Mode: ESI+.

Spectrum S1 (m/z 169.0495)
65.039(6%) <C5H5+ (loss of C3H4O4)>
69.034(3%)
79.054(6%) <C6H7+ (loss of C2H2O4)>
81.034(9%) <C5H5O+ (loss of C3H4O3)>
81.070(16%) <C6H9+ (loss of C2O4)>
83.049(3%)
84.960(10%)
93.033(4%)
95.049(6%) <C6H7O+ (loss of C2H2O3)>
95.086(22%)
105.070(8%)
109.029(44%) <C6H5O2+ (loss of C2H4O2)>
109.065(19%)
111.044(34%) <C6H7O2+ (loss of C2H2O2)>
116.966(16%)
123.080(36%)
124.084(6%)
125.060(13%) <C7H9O2+ (loss of CO2)>
126.031(22%) <C6H6O3+•>
126.055(3%)
133.065(6%)
139.982(16%)
141.055(100%) <C7H9O3+ (loss of CO)>
141.091(8%)
142.058(8%)
151.075(11%)
154.026(6%)
169.050(60%) <C8H9O4+ (precursor)>
Call: Likely formula C8H8O4 ([M+H]+, ion C8H9O4+). Estimated probability 0.95. It comes off at 61 s.
Chance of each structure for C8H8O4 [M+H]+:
- 2,6-Dimethoxyquinone, COC1=CC(=O)C=C(OC)C1=O (0.17)
- 2,5-Dimethoxy-1,4-benzoquinone, COC1=CC(=O)C(OC)=CC1=O (0.10)
- 4,5-dimethoxycyclohexa-3,5-diene-1,2-dione, COC1=CC(=O)C(=O)C=C1OC (0.04)
- 3,5-dimethoxycyclohexa-3,5-diene-1,2-dione, COC1=CC(=O)C(=O)C(OC)=C1 (0.04)
- 2,3-Dimethoxy-1,4-benzoquinone, COC1=C(OC)C(=O)C=CC1=O (0.03)
- none of these (0.62)

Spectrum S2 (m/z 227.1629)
69.070(14%) <C5H9+ (loss of C8H14O3)>
71.049(34%) <C4H7O+ (loss of C9H16O2)>
73.029(33%) <C3H5O2+ (loss of C10H18O)>
90.977(47%)
93.070(38%) <C7H9+ (loss of C6H14O3)>
95.086(13%) <C7H11+ (loss of C6H12O3)>
97.065(18%) <C6H9O+ (loss of C7H14O2)>
99.044(36%) <C5H7O2+ (loss of C8H16O)>
99.081(17%) <C6H11O+ (loss of C7H12O2)>
100.112(33%)
107.086(46%) <C8H11+ (loss of C5H12O3)>
109.101(100%) <C8H13+ (loss of C5H10O3)>
111.080(15%) <C7H11O+ (loss of C6H12O2)>
121.065(17%) <C8H9O+ (loss of C5H14O2)>
123.080(53%) <C8H11O+ (loss of C5H12O2)>
125.096(42%) <C8H13O+ (loss of C5H10O2)>
127.112(39%) <C8H15O+ (loss of C5H8O2)>
133.101(31%) <C10H13+ (loss of C3H10O3)>
135.080(13%)
140.047(35%)
149.060(42%)
151.112(68%) <C10H15O+ (loss of C3H8O2)>
155.071(49%) <C8H11O3+ (loss of C5H12)>
163.112(31%) <C11H15O+ (loss of C2H8O2)>
167.071(37%)
181.049(63%)
191.143(30%) <C13H19O+ (loss of 2 H2O)>
209.154(33%) <C13H21O2+ (loss of H2O)>
Call: Likely formula C13H22O3 ([M+H]+, ion C13H23O3+). Estimated probability 0.96. It comes off at 62 s.

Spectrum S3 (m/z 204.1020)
60.045(1%)
97.065(1%) <C6H9O+ (loss of C6H5NO)>
123.080(1%)
141.091(2%)
176.107(26%) <C11H14NO+ (loss of CO)>
177.110(3%)
204.102(100%) <C12H14NO2+ (precursor)>
Call: The ion is C12H14NO2+. Estimated probability 0.99. It comes off at 63 s.

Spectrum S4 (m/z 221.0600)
58.066(2%)
90.977(18%)
105.033(1%)
108.068(1%)
109.101(1%)
119.049(2%)
119.086(1%)
159.079(1%)
161.096(1%)
163.039(1%)
163.075(1%)
178.123(3%)
185.082(14%) <C10H9N4+ (loss of HCl)>
186.090(42%) <C10H10N4+•>
187.093(6%)
202.086(1%)
221.059(100%) <C10H10ClN4+ (precursor)>
Call: Likely formula C10H9ClN4 ([M+H]+, ion C10H10ClN4+). Estimated probability 0.91. It comes off at 64 s.
Chance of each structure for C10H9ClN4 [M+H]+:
- 4-N-(5-chloropyrimidin-2-yl)benzene-1,4-diamine, Nc1ccc(Nc2ncc(Cl)cn2)cc1 (0.27)
- Nc1ccc(Nc2nccc(Cl)n2)cc1 (in silico) (0.12)
- 4-N-(6-chloropyridazin-3-yl)benzene-1,4-diamine, Nc1ccc(Nc2ccc(Cl)nn2)cc1 (0.03)
- none of these (0.58)

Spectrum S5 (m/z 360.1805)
61.976(2%)
73.878(3%)
105.033(41%) <C7H5O+>
129.018(18%) <C5H5O4+>
149.060(30%) <C9H9O2+>
163.075(100%) <C10H11O2+ (loss of C10H15NO3)>
164.078(4%)
185.080(12%) <C9H13O4+ (loss of C11H13NO)>
220.220(3%)
311.871(3%)
345.786(3%)
Call: Likely formula C20H22O5 ([M+NH4]+, ion C20H26NO5+). Likely class: Benzene and substituted derivatives. Estimated probability 0.95. It comes off at 66 s.
Chance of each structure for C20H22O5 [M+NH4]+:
- Di(propylene glycol) dibenzoate, CC(COCC(C)OC(=O)c1ccccc1)OC(=O)c1ccccc1 (0.30)
- 2-(2-benzoyloxypropoxy)propyl benzoate, CC(COC(=O)c1ccccc1)OCC(C)OC(=O)c1ccccc1 (0.14)
- 3-(3-benzoyloxypropoxy)propyl benzoate, O=C(OCCCOCCCOC(=O)c1ccccc1)c1ccccc1 (0.08)
- 2-(1-benzoyloxypropan-2-yloxy)propyl benzoate, CC(COC(=O)c1ccccc1)OC(C)COC(=O)c1ccccc1 (0.07)
- none of these (0.41)

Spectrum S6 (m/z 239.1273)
57.070(4%)
59.050(46%) <C3H7O+ (loss of C10H12O3)>
81.070(5%) <C6H9+ (loss of C7H10O4)>
87.044(13%) <C4H7O2+ (loss of C9H12O2)>
89.060(21%) <C4H9O2+ (loss of C9H10O2)>
95.049(7%) <C6H7O+ (loss of C7H12O3)>
95.086(5%) <C7H11+ (loss of C6H8O4)>
99.044(4%) <C5H7O2+ (loss of C8H12O2)>
105.034(100%) <C7H5O+ (loss of C6H14O3)>
106.037(5%)
109.065(5%) <C7H9O+ (loss of C6H10O3)>
111.080(3%)
123.080(3%)
133.086(7%) <C6H13O3+ (loss of C7H6O)>
133.101(6%) <C10H13+ (loss of C3H6O4)>
149.060(3%)
153.091(3%)
158.081(5%)
161.096(3%)
163.076(78%) <C10H11O2+ (loss of C3H8O2)>
164.079(7%)
172.096(5%)
200.067(3%)
200.917(4%)
221.119(3%)
222.112(16%)
230.838(3%)
239.125(5%) <C13H19O4+ (precursor)>
Call: Likely formula C13H18O4 ([M+H]+, ion C13H19O4+). Estimated probability 0.94. It comes off at 69 s.
Chance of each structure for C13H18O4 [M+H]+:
- 2-[2-(2-methoxyethoxy)ethoxy]-1-phenylethanone, COCCOCCOCC(=O)c1ccccc1 (0.14)
- 1-(2-hydroxypropoxy)propan-2-yl benzoate, CC(O)COCC(C)OC(=O)c1ccccc1 (0.09)
- none of these (0.77)

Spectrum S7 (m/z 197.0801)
73.029(30%) <C3H5O2+ (loss of C7H8O2)>
81.070(10%) <C6H9+ (loss of C4H4O4)>
85.029(13%) <C4H5O2+ (loss of C6H8O2)>
95.049(14%) <C6H7O+ (loss of C4H6O3)>
95.086(11%) <C7H11+ (loss of C3H2O4)>
105.034(20%) <C7H5O+ (loss of C3H8O3)>
105.070(12%) <C8H9+ (loss of C2H4O4)>
109.065(12%) <C7H9O+ (loss of C3H4O3)>
123.044(5%) <C7H7O2+ (loss of C3H6O2)>
123.080(29%) <C8H11O+ (loss of C2H2O3)>
125.060(32%) <C7H9O2+ (loss of C3H4O2)>
133.102(13%)
137.060(14%) <C8H9O2+ (loss of C2H4O2)>
137.096(5%)
140.071(25%)
150.055(24%)
151.039(100%) <C8H7O3+ (loss of C2H6O)>
151.075(28%) <C9H11O2+ (loss of CH2O2)>
151.112(6%)
152.042(7%)
161.096(5%)
174.984(25%)
178.050(23%)
178.086(7%)
179.054(5%)
179.070(36%) <C10H11O3+ (loss of H2O)>
179.107(14%)
197.080(25%) <C10H13O4+ (precursor)>
Call: Likely formula C10H12O4 ([M+H]+, ion C10H13O4+). Estimated probability 0.84. It comes off at 69 s.

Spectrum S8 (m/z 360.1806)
78.884(2%)
105.033(37%) <C7H5O+>
106.037(3%)
129.018(22%) <C5H5O4+>
149.060(28%) <C9H9O2+>
150.063(3%)
163.075(100%) <C10H11O2+ (loss of C10H15NO3)>
164.078(10%)
185.081(10%) <C9H13O4+ (loss of C11H13NO)>
220.045(3%)
243.856(3%)
Call: Likely formula C20H22O5 ([M+NH4]+, ion C20H26NO5+). Estimated probability 0.95. It comes off at 76 s.
Chance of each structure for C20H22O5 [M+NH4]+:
- Di(propylene glycol) dibenzoate, CC(COCC(C)OC(=O)c1ccccc1)OC(=O)c1ccccc1 (0.30)
- 2-(2-benzoyloxypropoxy)propyl benzoate, CC(COC(=O)c1ccccc1)OCC(C)OC(=O)c1ccccc1 (0.14)
- 3-(3-benzoyloxypropoxy)propyl benzoate, O=C(OCCCOCCCOC(=O)c1ccccc1)c1ccccc1 (0.08)
- 2-(1-benzoyloxypropan-2-yloxy)propyl benzoate, CC(COC(=O)c1ccccc1)OC(C)COC(=O)c1ccccc1 (0.07)
- none of these (0.41)

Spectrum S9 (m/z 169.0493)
65.039(7%) <C5H5+ (loss of C3H4O4)>
67.055(6%) <C5H7+ (loss of C3H2O4)>
79.054(3%)
81.034(9%) <C5H5O+ (loss of C3H4O3)>
81.070(20%) <C6H9+ (loss of C2O4)>
84.960(9%)
95.049(4%)
95.085(28%)
105.070(9%)
109.028(40%) <C6H5O2+ (loss of C2H4O2)>
109.065(21%)
109.101(3%)
111.044(33%) <C6H7O2+ (loss of C2H2O2)>
116.966(20%)
123.080(30%)
124.084(3%)
125.060(17%) <C7H9O2+ (loss of CO2)>
126.031(21%) <C6H6O3+•>
127.075(3%)
133.065(4%)
139.982(13%)
141.055(100%) <C7H9O3+ (loss of CO)>
141.091(8%)
142.058(8%)
144.961(3%)
151.075(11%)
154.026(6%)
169.050(62%) <C8H9O4+ (precursor)>
Call: The ion is C8H9O4+. Estimated probability 1.00. It comes off at 83 s.

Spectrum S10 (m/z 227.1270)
71.049(44%) <C4H7O+ (loss of C8H12O3)>
73.029(33%) <C3H5O2+ (loss of C9H14O2)>
90.977(71%)
93.070(17%) <C7H9+ (loss of C5H10O4)>
95.085(13%) <C7H11+ (loss of C5H8O4)>
99.044(35%) <C5H7O2+ (loss of C7H12O2)>
100.112(32%)
109.101(100%) <C8H13+ (loss of C4H6O4)>
119.085(12%) <C9H11+ (loss of C3H8O4)>
121.101(16%) <C9H13+ (loss of C3H6O4)>
123.080(55%) <C8H11O+ (loss of C4H8O3)>
125.060(13%) <C7H9O2+ (loss of C5H10O2)>
125.096(60%) <C8H13O+ (loss of C4H6O3)>
127.112(36%) <C8H15O+ (loss of C4H4O3)>
140.047(28%) <C7H8O3+•>
149.060(25%) <C9H9O2+ (loss of C3H10O2)>
149.096(15%) <C10H13O+ (loss of C2H6O3)>
151.112(56%) <C10H15O+ (loss of C2H4O3)>
155.070(50%) <C8H11O3+ (loss of C4H8O)>
158.081(11%)
163.112(32%) <C11H15O+ (loss of CH2O2 + H2O)>
167.070(27%) <C9H11O3+ (loss of C3H8O)>
167.106(11%) <C10H15O2+ (loss of C2H4O2)>
177.054(13%)
181.049(47%)
191.143(13%)
209.154(38%)
227.126(57%) <C12H19O4+ (precursor)>
Call: Likely formula C12H18O4 ([M+H]+, ion C12H19O4+). Estimated probability 0.97. It comes off at 86 s.

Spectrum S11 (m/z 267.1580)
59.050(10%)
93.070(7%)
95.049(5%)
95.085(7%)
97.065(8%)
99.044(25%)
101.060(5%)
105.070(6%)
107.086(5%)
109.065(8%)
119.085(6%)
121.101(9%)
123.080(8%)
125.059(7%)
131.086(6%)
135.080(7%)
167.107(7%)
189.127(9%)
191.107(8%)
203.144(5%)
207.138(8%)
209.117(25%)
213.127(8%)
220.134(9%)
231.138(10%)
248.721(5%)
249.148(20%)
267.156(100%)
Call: Unknown. It comes off at 87 s.

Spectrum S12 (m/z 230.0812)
53.915(2%)
67.054(3%) <C5H7+ (loss of C8H5NO3)>
71.050(2%)
81.070(3%)
84.960(5%)
95.085(4%)
99.044(3%) <C5H7O2+ (loss of C8H5NO)>
107.902(2%)
109.066(3%)
109.101(3%)
111.081(2%)
123.080(4%)
135.079(2%)
192.911(3%)
210.922(3%)
212.071(74%) <C13H10NO2+ (loss of H2O)>
213.075(11%)
213.110(2%)
230.081(100%) <C13H12NO3+ (precursor)>
Call: Likely formula C13H11NO3 ([M+H]+, ion C13H12NO3+). Estimated probability 0.94. It comes off at 90 s.

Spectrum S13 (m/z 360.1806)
86.977(2%)
87.044(5%) <C4H7O2+>
90.977(3%)
105.033(43%) <C7H5O+>
129.018(21%) <C5H5O4+>
149.060(29%) <C9H9O2+>
163.075(100%) <C10H11O2+ (loss of C10H15NO3)>
164.078(10%)
179.036(3%)
185.081(11%) <C9H13O4+ (loss of C11H13NO)>
289.182(3%)
Call: Likely formula C20H22O5 ([M+NH4]+, ion C20H26NO5+). Likely class: Benzene and substituted derivatives. Estimated probability 0.95. It comes off at 97 s.
Chance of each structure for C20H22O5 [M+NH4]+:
- Di(propylene glycol) dibenzoate, CC(COCC(C)OC(=O)c1ccccc1)OC(=O)c1ccccc1 (0.30)
- 2-(2-benzoyloxypropoxy)propyl benzoate, CC(COC(=O)c1ccccc1)OCC(C)OC(=O)c1ccccc1 (0.14)
- 3-(3-benzoyloxypropoxy)propyl benzoate, O=C(OCCCOCCCOC(=O)c1ccccc1)c1ccccc1 (0.08)
- 2-(1-benzoyloxypropan-2-yloxy)propyl benzoate, CC(COC(=O)c1ccccc1)OC(C)COC(=O)c1ccccc1 (0.07)
- none of these (0.41)

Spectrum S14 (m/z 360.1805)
80.948(3%)
89.041(2%)
91.054(2%)
105.034(37%) <C7H5O+>
129.018(19%) <C5H5O4+>
149.060(14%) <C9H9O2+>
163.075(100%) <C10H11O2+ (loss of C10H15NO3)>
164.079(9%)
185.081(12%) <C9H13O4+ (loss of C11H13NO)>
296.192(3%)
323.054(4%)
Call: Likely formula C20H22O5 ([M+NH4]+, ion C20H26NO5+). Likely class: Benzene and substituted derivatives. Estimated probability 0.95. It comes off at 108 s.
Chance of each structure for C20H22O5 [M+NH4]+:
- Di(propylene glycol) dibenzoate, CC(COCC(C)OC(=O)c1ccccc1)OC(=O)c1ccccc1 (0.30)
- 2-(2-benzoyloxypropoxy)propyl benzoate, CC(COC(=O)c1ccccc1)OCC(C)OC(=O)c1ccccc1 (0.14)
- 3-(3-benzoyloxypropoxy)propyl benzoate, O=C(OCCCOCCCOC(=O)c1ccccc1)c1ccccc1 (0.08)
- 2-(1-benzoyloxypropan-2-yloxy)propyl benzoate, CC(COC(=O)c1ccccc1)OC(C)COC(=O)c1ccccc1 (0.07)
- none of these (0.41)

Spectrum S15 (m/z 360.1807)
105.033(47%) <C7H5O+>
129.018(31%) <C5H5O4+>
149.060(18%) <C9H9O2+>
163.075(100%) <C10H11O2+ (loss of C10H15NO3)>
164.079(4%)
171.032(3%)
185.081(15%) <C9H13O4+ (loss of C11H13NO)>
342.046(3%)
Call: Likely formula C20H22O5 ([M+NH4]+, ion C20H26NO5+). Likely class: Benzene and substituted derivatives. Estimated probability 0.95. It comes off at 118 s.
Chance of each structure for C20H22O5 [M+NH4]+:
- Di(propylene glycol) dibenzoate, CC(COCC(C)OC(=O)c1ccccc1)OC(=O)c1ccccc1 (0.30)
- 2-(2-benzoyloxypropoxy)propyl benzoate, CC(COC(=O)c1ccccc1)OCC(C)OC(=O)c1ccccc1 (0.14)
- 3-(3-benzoyloxypropoxy)propyl benzoate, O=C(OCCCOCCCOC(=O)c1ccccc1)c1ccccc1 (0.08)
- 2-(1-benzoyloxypropan-2-yloxy)propyl benzoate, CC(COC(=O)c1ccccc1)OC(C)COC(=O)c1ccccc1 (0.07)
- none of these (0.41)

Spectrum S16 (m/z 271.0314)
68.050(6%)
80.948(3%)
84.960(2%)
92.049(13%) <C6H6N+ (piece *c1ccc(N)cc1)>
108.044(34%) <C6H6NO+ (loss of C3H5N3OS2)>
116.028(3%) <C3H6N3S+ (loss of C6H5NO2S)>
156.011(100%) <C6H6NO2S+ (piece *S(=O)(=O)c1ccc(N)cc1)>
157.014(7%)
238.086(10%)
271.032(13%) <C9H11N4O2S2+ (precursor)>
Call: [M+H]+, C9H10N4O2S2, c1cc(N)ccc1S(=O)(=O)Nc1nnc(C)s1, sulfamethizole [level 2]. (Benzene and substituted derivatives). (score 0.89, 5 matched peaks). It comes off at 120 s.

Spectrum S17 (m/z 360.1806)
90.977(3%)
105.034(46%) <C7H5O+>
129.018(25%) <C5H5O4+>
131.140(2%)
149.060(12%) <C9H9O2+>
163.075(100%) <C10H11O2+ (loss of C10H15NO3)>
164.079(11%)
179.005(2%)
185.081(13%) <C9H13O4+ (loss of C11H13NO)>
314.102(3%)
Call: Likely formula C20H22O5 ([M+NH4]+, ion C20H26NO5+). Likely class: Benzene and substituted derivatives. Estimated probability 0.95. It comes off at 129 s.
Chance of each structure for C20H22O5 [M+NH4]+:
- Di(propylene glycol) dibenzoate, CC(COCC(C)OC(=O)c1ccccc1)OC(=O)c1ccccc1 (0.30)
- 2-(2-benzoyloxypropoxy)propyl benzoate, CC(COC(=O)c1ccccc1)OCC(C)OC(=O)c1ccccc1 (0.14)
- 3-(3-benzoyloxypropoxy)propyl benzoate, O=C(OCCCOCCCOC(=O)c1ccccc1)c1ccccc1 (0.08)
- 2-(1-benzoyloxypropan-2-yloxy)propyl benzoate, CC(COC(=O)c1ccccc1)OC(C)COC(=O)c1ccccc1 (0.07)
- none of these (0.41)

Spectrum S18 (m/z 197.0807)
73.029(35%) <C3H5O2+ (loss of C7H8O2)>
81.070(8%) <C6H9+ (loss of C4H4O4)>
84.960(6%)
93.070(5%) <C7H9+ (loss of C3H4O4)>
95.049(5%) <C6H7O+ (loss of C4H6O3)>
95.085(17%) <C7H11+ (loss of C3H2O4)>
105.033(29%) <C7H5O+ (loss of C3H8O3)>
105.070(6%) <C8H9+ (loss of C2H4O4)>
109.065(5%) <C7H9O+ (loss of C3H4O3)>
113.964(15%)
123.080(26%) <C8H11O+ (loss of C2H2O3)>
125.060(25%) <C7H9O2+ (loss of C3H4O2)>
131.974(6%)
133.101(17%)
137.059(7%) <C8H9O2+ (loss of C2H4O2)>
137.096(7%)
140.071(31%)
150.054(17%)
151.039(100%) <C8H7O3+ (loss of C2H6O)>
151.075(27%) <C9H11O2+ (loss of CH2O2)>
151.112(6%)
152.080(6%)
161.096(6%)
178.049(33%)
179.056(6%)
179.070(38%) <C10H11O3+ (loss of H2O)>
179.106(21%)
197.080(17%) <C10H13O4+ (precursor)>
Call: Likely formula C10H12O4 ([M+H]+, ion C10H13O4+). Estimated probability 0.90. It comes off at 129 s.
Chance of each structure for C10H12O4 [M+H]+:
- Cantharidin, CC12C(=O)OC(=O)C1(C)C1CCC2O1 (0.21)
- beta-Hydroxypropiovanillone, COc1cc(C(=O)CCO)ccc1O (0.05)
- 3-hydroxy-1-(3-hydroxy-4-methoxyphenyl)propan-1-one, COc1ccc(C(=O)CCO)cc1O (0.03)
- none of these (0.71)

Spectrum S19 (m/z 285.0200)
68.050(3%)
92.049(11%) <C6H6N+ (loss of C4H4ClN3O2S)>
108.044(28%) <C6H6NO+ (loss of C4H4ClN3OS)>
109.101(2%)
156.011(100%) <C6H6NO2S+ (loss of C4H4ClN3)>
157.015(7%)
197.012(3%)
238.086(17%)
239.089(2%)
253.085(5%)
285.020(15%) <C10H10ClN4O2S+ (precursor)>
Call: C10H9ClN4O2S, seen as [M+H]+. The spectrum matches Sulfachloropyridazine, Nc1ccc(S(=O)(=O)Nc2ccc(Cl)nn2)cc1 (MSI level 2). Could also be Sulfaclozine (Nc1ccc(S(=O)(=O)Nc2cncc(Cl)n2)cc1). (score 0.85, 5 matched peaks). It comes off at 134 s.

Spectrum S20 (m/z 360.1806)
80.948(3%)
105.034(38%) <C7H5O+>
106.037(5%)
109.966(2%)
129.018(27%) <C5H5O4+>
149.060(15%) <C9H9O2+>
163.075(100%) <C10H11O2+ (loss of C10H15NO3)>
164.078(11%)
185.081(12%) <C9H13O4+ (loss of C11H13NO)>
259.148(2%)
318.191(3%)
Call: Likely formula C20H22O5 ([M+NH4]+, ion C20H26NO5+). Likely class: Benzene and substituted derivatives. Estimated probability 0.95. It comes off at 140 s.
Chance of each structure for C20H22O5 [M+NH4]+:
- Di(propylene glycol) dibenzoate, CC(COCC(C)OC(=O)c1ccccc1)OC(=O)c1ccccc1 (0.30)
- 2-(2-benzoyloxypropoxy)propyl benzoate, CC(COC(=O)c1ccccc1)OCC(C)OC(=O)c1ccccc1 (0.14)
- 3-(3-benzoyloxypropoxy)propyl benzoate, O=C(OCCCOCCCOC(=O)c1ccccc1)c1ccccc1 (0.08)
- 2-(1-benzoyloxypropan-2-yloxy)propyl benzoate, CC(COC(=O)c1ccccc1)OC(C)COC(=O)c1ccccc1 (0.07)
- none of these (0.41)

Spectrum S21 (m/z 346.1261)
272.090(2%)
300.086(100%) <C16H14NO5+ (loss of C2H6O)>
301.089(17%)
318.097(97%) <C16H16NO6+ (loss of C2H4)>
319.100(21%)
Call: Likely formula C18H19NO6 ([M+H]+, ion C18H20NO6+). Estimated probability 0.95. It comes off at 150 s.

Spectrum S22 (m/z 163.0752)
80.945(3%)
84.960(2%)
105.033(100%) <C7H5O+ (loss of C3H6O)>
106.037(8%)
116.966(8%)
139.982(19%)
163.075(27%) <C10H11O2+ (precursor)>
Call: The ion is C10H11O2+. May be an in-source fragment. Estimated probability 1.00. It comes off at 153 s.

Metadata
Sample origin: Homo sapiens
Acquired on: Q Exactive
Study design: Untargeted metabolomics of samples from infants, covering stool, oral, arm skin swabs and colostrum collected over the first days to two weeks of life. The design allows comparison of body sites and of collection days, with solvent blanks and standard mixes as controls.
Run type: standard
Extract: ethanol-water (9:1)
Method: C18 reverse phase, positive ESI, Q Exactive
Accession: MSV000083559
